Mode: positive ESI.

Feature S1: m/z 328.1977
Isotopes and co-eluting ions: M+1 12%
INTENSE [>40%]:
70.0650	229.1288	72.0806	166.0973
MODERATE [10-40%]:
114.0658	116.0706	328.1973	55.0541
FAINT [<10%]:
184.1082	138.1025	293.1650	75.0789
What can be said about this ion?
Likely formula C14H25N5O4 ([M+H]+, ion C14H26N5O4+). Estimated probability 0.92. RT = 9.8 min CE 50.
Peak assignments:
  55.0541 C4H7+
  70.0650 C4H8N+
  72.0806 C4H10N+
  114.0658 C4H8N3O+
  116.0706 C5H10NO2+
  138.1025 C7H12N3+
  166.0973 C8H12N3O+
  184.1082 C8H14N3O2+
  229.1288 C9H17N4O3+
  328.1973 C14H26N5O4+ precursor
Possible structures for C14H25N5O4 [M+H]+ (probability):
  CC1NC(=NCCCC(NC(=O)C(N)C(C)C)C(=O)O)NC1=O (in silico): 0.10
  not listed: 0.90

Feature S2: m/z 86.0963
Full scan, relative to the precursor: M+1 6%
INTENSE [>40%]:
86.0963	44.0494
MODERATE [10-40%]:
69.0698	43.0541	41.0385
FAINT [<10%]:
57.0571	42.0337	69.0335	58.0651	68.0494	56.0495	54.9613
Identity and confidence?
Composition C5H12N+; not identified further. May be an in-source fragment. Estimated probability 1.00. RT = 9.8 min CE 50.
Peak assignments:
  41.0385 C3H5+
  42.0337 C2H4N+
  43.0541 C3H7+
  44.0494 C2H6N+
  69.0698 C5H9+
  86.0963 C5H12N+ precursor

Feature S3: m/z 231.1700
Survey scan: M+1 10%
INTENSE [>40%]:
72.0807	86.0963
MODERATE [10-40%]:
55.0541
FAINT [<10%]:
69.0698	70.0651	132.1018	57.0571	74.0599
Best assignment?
ValylIsoleucine, C11H22N2O3, [M+H]+, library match (level 2). SMILES CCC(C)C(NC(=O)C(N)C(C)C)C(=O)O A positional isomer or stereoisomer could give the same spectrum. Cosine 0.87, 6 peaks. RT = 9.8 min CE 50.
Peak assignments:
  55.0541 C4H7+
  70.0651 C4H8N+
  72.0807 C4H10N+
  74.0599 C3H8NO+
  86.0963 C5H12N+
  132.1018 C6H14NO2+

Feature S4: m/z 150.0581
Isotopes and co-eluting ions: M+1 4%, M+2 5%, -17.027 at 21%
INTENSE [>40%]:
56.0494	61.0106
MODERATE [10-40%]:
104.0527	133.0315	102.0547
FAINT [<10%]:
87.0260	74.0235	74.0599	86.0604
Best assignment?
C5H11NO2S, seen as [M+H]+. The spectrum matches Methionine, CSCCC(N)C(=O)O (MSI level 2). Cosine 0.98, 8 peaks. RT = 9.8 min CE 50.
Peak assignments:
  56.0494 C3H6N+
  61.0106 C2H5S+
  74.0235 C2H4NO2+
  74.0599 C3H8NO+
  87.0260 C4H7S+
  102.0547 C4H8NO2+
  104.0527 C4H10NS+
  133.0315 C5H9O2S+

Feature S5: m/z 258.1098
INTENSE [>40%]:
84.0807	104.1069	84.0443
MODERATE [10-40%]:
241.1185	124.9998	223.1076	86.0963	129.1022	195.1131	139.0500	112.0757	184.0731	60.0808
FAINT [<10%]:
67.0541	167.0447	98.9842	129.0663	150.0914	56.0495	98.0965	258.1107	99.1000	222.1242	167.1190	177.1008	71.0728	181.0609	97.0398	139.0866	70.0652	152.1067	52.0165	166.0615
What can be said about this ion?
Composition C8H21NO6P+; not identified further. Estimated probability 0.95. RT = 9.8 min CE 50.
Peak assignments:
  60.0808 C3H10N+
  67.0541 C5H7+
  84.0443 C4H6NO+
  84.0807 C5H10N+
  86.0963 C5H12N+
  98.9842 H4O4P+
  104.1069 C5H14NO+
  112.0757 C6H10NO+
  124.9998 C2H6O4P+
  184.0731 C5H15NO4P+
  258.1107 C8H21NO6P+ precursor

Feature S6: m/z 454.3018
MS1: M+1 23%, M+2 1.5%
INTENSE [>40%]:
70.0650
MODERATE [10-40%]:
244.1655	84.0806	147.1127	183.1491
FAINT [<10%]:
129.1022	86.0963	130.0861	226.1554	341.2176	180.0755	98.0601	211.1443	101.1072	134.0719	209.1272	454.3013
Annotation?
Likely formula C22H39N5O5 ([M+H]+, ion C22H40N5O5+). Estimated probability 0.99. RT = 9.8 min CE 50.
Peak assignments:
  70.0650 C4H8N+
  84.0806 C5H10N+
  86.0963 C5H12N+
  129.1022 C6H13N2O+
  130.0861 C6H12NO2+
  147.1127 C6H15N2O2+
  183.1491 C10H19N2O+
  226.1554 C11H20N3O2+
  244.1655 C11H22N3O3+
  454.3013 C22H40N5O5+ precursor
Possible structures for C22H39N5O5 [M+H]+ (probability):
  CCC(C)C(N)C(=O)N1CCCC1C(=O)N1CCCC1C(=O)NC(CCCCN)C(=O)O (in silico): 0.20
  not listed: 0.80

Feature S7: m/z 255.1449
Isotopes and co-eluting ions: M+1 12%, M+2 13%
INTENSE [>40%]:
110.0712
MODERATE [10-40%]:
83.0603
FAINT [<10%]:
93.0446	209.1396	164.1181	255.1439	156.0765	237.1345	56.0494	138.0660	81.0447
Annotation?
Level 3: C11H18N4O3 | [M+H]+ | histidyl-dl-valine or isomer | CC(C)C(NC(=O)C(N)Cc1cnc[nH]1)C(=O)O. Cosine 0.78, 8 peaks. RT = 9.8 min CE 50.
Peak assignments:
  83.0603 C4H7N2+
  93.0446 C5H5N2+
  110.0712 C5H8N3+
  138.0660 C6H8N3O+
  156.0765 C6H10N3O2+
  164.1181 C9H14N3+
  209.1396 C10H17N4O+
  237.1345 C11H17N4O2+
  255.1439 C11H19N4O3+ precursor

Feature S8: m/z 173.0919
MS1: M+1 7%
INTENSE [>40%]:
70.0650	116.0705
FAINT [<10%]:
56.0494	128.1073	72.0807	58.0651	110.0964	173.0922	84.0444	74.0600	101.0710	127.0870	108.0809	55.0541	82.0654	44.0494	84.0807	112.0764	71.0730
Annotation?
[M+H]+ of C7H12N2O3: Glycyl-L-proline, NCC(=O)N1CCCC1C(=O)O, or an isomer much like it. Likely class: Carboxylic acids and derivatives. Estimated probability 0.94. RT = 9.8 min CE 50.
Peak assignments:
  56.0494 C3H6N+
  58.0651 C3H8N+
  70.0650 C4H8N+
  72.0807 C4H10N+
  84.0444 C4H6NO+
  116.0705 C5H10NO2+
  173.0922 C7H13N2O3+ precursor
Possible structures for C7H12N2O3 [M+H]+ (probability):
  Glycyl-L-proline, NCC(=O)N1CCCC1C(=O)O: 0.94
  not listed: 0.06

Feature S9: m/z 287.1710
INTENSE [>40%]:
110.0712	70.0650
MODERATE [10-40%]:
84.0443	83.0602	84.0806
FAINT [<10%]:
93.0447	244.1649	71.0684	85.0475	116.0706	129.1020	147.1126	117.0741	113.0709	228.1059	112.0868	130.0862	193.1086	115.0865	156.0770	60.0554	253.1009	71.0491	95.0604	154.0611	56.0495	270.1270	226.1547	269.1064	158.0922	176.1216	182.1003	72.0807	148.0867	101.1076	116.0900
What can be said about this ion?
Likely formula C12H22N4O4 ([M+H]+, ion C12H23N4O4+). Estimated probability 0.93. RT = 9.8 min CE 50.
Peak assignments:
  70.0650 C4H8N+
  83.0602 C4H7N2+
  84.0443 C4H6NO+
  84.0806 C5H10N+
  93.0447 C5H5N2+
  110.0712 C5H8N3+
  112.0868 C5H10N3+
  113.0709 C5H9N2O+
  116.0706 C5H10NO2+
  129.1020 C6H13N2O+
  130.0862 C6H12NO2+
  147.1126 C6H15N2O2+
  244.1649 C11H22N3O3+

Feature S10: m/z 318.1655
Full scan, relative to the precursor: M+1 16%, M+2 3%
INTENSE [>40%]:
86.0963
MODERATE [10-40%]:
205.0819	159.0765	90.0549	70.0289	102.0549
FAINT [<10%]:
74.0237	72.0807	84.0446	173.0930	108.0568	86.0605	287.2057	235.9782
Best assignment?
Likely formula C13H23N3O6 ([M+H]+, ion C13H24N3O6+). Estimated probability 1.00. RT = 9.9 min CE 50.
Peak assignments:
  70.0289 C3H4NO+
  72.0807 C4H10N+
  74.0237 C2H4NO2+
  84.0446 C4H6NO+
  86.0963 C5H12N+
  90.0549 C3H8NO2+
  102.0549 C4H8NO2+
  159.0765 C6H11N2O3+
  205.0819 C7H13N2O5+
Possible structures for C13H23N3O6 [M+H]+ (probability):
  Leu-Asp-Ala, CC(C)CC(N)C(=O)NC(CC(=O)O)C(=O)NC(C)C(=O)O: 0.15
  Ile-Asp-Ala, CCC(C)C(N)C(=O)NC(CC(=O)O)C(=O)NC(C)C(=O)O: 0.08
  not listed: 0.77

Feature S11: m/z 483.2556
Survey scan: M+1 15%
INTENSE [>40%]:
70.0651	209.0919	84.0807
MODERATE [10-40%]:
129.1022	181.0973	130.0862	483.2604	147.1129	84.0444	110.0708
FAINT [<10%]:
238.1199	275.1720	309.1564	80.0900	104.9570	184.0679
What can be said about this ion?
Likely formula C21H34N6O7 ([M+H]+, ion C21H35N6O7+). Likely class: Polypeptides. Estimated probability 0.96. RT = 9.9 min CE 50.
Peak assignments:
  70.0651 C4H8N+
  84.0444 C4H6NO+
  84.0807 C5H10N+
  110.0708 C5H8N3+
  129.1022 C6H13N2O+
  130.0862 C6H12NO2+
  147.1129 C6H15N2O2+
  181.0973 C9H13N2O2+
  209.0919 C10H13N2O3+
  275.1720 C11H23N4O4+
  483.2604 C21H35N6O7+ precursor
Possible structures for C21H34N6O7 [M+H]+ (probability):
  CC(NC(=O)CNC(=O)C1CCCN1C(=O)C1CCC(=O)N1)C(=O)NC(CCCCN)C(=O)O (in silico): 0.21
  not listed: 0.79

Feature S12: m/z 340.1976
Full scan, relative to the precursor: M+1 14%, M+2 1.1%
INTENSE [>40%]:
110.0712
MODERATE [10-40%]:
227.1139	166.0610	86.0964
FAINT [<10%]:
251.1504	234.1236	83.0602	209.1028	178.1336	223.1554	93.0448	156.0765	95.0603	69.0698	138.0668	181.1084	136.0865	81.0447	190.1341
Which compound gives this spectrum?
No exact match. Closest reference: Histidinyl-Isoleucine, CCC(C)C(NC(=O)C(N)Cc1c[nH]cn1)C(=O)O ([M+H]+ 269.1608), shifted by +71.0371 (+C3H5NO). So [M+H]+ of C15H25N5O4. Reads as an alanine-size residue added. The scaffold is a hypothesis. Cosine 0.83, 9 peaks. RT = 9.9 min CE 50.
Peak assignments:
  83.0602 C4H7N2+
  86.0964 C5H12N+
  93.0448 C5H5N2+
  95.0603 C5H7N2+
  110.0712 C5H8N3+
  138.0668 C6H8N3O+
  156.0765 C6H10N3O2+
  166.0610 C7H8N3O2+
  178.1336 C10H16N3+
  181.1084 C8H13N4O+
  209.1028 C9H13N4O2+
  223.1554 C11H19N4O+
  227.1139 C9H15N4O3+
  251.1504 C12H19N4O2+

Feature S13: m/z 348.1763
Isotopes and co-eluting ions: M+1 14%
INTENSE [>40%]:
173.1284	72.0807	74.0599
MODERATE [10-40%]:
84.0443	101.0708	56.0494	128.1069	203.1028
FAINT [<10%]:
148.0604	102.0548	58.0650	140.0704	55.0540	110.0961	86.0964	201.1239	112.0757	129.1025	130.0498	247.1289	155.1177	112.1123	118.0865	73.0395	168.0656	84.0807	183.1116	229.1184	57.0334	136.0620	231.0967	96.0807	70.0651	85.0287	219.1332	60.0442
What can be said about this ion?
Likely formula C14H25N3O7 ([M+H]+, ion C14H26N3O7+). Estimated probability 1.00. RT = 9.9 min CE 50.
Peak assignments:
  55.0540 C4H7+
  56.0494 C3H6N+
  58.0650 C3H8N+
  72.0807 C4H10N+
  74.0599 C3H8NO+
  84.0443 C4H6NO+
  86.0964 C5H12N+
  101.0708 C4H9N2O+
  102.0548 C4H8NO2+
  110.0961 C7H12N+
  112.0757 C6H10NO+
  112.1123 C7H14N+
  128.1069 C7H14NO+
  129.1025 C6H13N2O+
  130.0498 C5H8NO3+
  140.0704 C7H10NO2+
  148.0604 C5H10NO4+
  155.1177 C8H15N2O+
  173.1284 C8H17N2O2+
  201.1239 C9H17N2O3+
  203.1028 C8H15N2O4+
  247.1289 C10H19N2O5+
Possible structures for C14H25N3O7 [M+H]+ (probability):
  Thr-Val-Glu, CC(C)C(NC(=O)C(N)C(C)O)C(=O)NC(CCC(=O)O)C(=O)O: 0.43
  not listed: 0.57

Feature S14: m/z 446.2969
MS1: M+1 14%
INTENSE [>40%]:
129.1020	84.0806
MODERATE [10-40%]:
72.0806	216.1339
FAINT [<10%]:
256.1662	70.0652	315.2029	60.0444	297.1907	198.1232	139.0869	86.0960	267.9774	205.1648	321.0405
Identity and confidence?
Likely formula C20H39N5O6 ([M+H]+, ion C20H40N5O6+). Estimated probability 0.99. RT = 9.9 min CE 50.
Peak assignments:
  60.0444 C2H6NO+
  70.0652 C4H8N+
  72.0806 C4H10N+
  84.0806 C5H10N+
  129.1020 C6H13N2O+
  198.1232 C9H16N3O2+
  216.1339 C9H18N3O3+
  256.1662 C12H22N3O3+
  315.2029 C14H27N4O4+

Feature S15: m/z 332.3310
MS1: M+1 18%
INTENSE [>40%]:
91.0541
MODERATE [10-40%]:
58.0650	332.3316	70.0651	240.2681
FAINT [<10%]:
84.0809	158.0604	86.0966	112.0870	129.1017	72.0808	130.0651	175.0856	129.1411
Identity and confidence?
Composition C23H42N+; not identified further. Estimated probability 1.00. RT = 9.9 min CE 50.
Peak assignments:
  58.0650 C3H8N+
  70.0651 C4H8N+
  84.0809 C5H10N+
  86.0966 C5H12N+
  91.0541 C7H7+
  240.2681 C16H34N+
  332.3316 C23H42N+ precursor

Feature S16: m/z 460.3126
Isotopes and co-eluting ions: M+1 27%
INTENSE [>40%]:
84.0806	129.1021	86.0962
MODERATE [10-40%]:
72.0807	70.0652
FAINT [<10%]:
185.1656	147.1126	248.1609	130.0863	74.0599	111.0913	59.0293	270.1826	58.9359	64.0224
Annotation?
Likely formula C21H41N5O6 ([M+H]+, ion C21H42N5O6+). Estimated probability 0.99. RT = 9.9 min CE 50.
Peak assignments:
  70.0652 C4H8N+
  72.0807 C4H10N+
  74.0599 C3H8NO+
  84.0806 C5H10N+
  86.0962 C5H12N+
  111.0913 C6H11N2+
  129.1021 C6H13N2O+
  130.0863 C6H12NO2+
  147.1126 C6H15N2O2+
  185.1656 C10H21N2O+
  248.1609 C10H22N3O4+

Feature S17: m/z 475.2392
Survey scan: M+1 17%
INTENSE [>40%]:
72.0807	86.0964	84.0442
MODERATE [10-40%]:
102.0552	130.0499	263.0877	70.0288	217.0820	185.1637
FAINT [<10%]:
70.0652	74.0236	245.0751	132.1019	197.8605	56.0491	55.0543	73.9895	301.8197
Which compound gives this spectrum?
Likely formula C20H34N4O9 ([M+H]+, ion C20H35N4O9+). Estimated probability 0.99. RT = 9.9 min CE 50.
Peak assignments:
  55.0543 C4H7+
  56.0491 C3H6N+
  70.0288 C3H4NO+
  70.0652 C4H8N+
  72.0807 C4H10N+
  74.0236 C2H4NO2+
  84.0442 C4H6NO+
  86.0964 C5H12N+
  102.0552 C4H8NO2+
  130.0499 C5H8NO3+
  132.1019 C6H14NO2+
  185.1637 C10H21N2O+
  217.0820 C8H13N2O5+
  263.0877 C9H15N2O7+

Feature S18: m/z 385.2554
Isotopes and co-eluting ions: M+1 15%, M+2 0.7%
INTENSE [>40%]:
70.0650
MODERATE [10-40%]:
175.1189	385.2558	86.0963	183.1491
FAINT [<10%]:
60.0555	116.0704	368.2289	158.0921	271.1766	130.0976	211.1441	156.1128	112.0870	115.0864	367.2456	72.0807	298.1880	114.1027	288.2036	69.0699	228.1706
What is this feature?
Likely formula C17H32N6O4 ([M+H]+, ion C17H33N6O4+). Estimated probability 1.00. RT = 9.9 min CE 50.
Peak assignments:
  70.0650 C4H8N+
  86.0963 C5H12N+
  116.0704 C5H10NO2+
  158.0921 C6H12N3O2+
  175.1189 C6H15N4O2+
  183.1491 C10H19N2O+
  271.1766 C12H23N4O3+
  368.2289 C17H30N5O4+
  385.2558 C17H33N6O4+ precursor
Possible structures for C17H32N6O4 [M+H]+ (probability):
  prolylisoleucylarginine, CCC(C)C(NC(=O)C1CCCN1)C(=O)NC(CCCN=C(N)N)C(=O)O: 0.34
  Pro-Leu-Arg, CC(C)CC(NC(=O)C1CCCN1)C(=O)NC(CCCN=C(N)N)C(=O)O: 0.05
  not listed: 0.61

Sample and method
Source: Escherichia coli
Acquired on: Thermo Orbitrap Exploris 240
Material: culture supernatant
Time: 0 h
Strain: clinical isolate
Dose: 4x MIC
Project: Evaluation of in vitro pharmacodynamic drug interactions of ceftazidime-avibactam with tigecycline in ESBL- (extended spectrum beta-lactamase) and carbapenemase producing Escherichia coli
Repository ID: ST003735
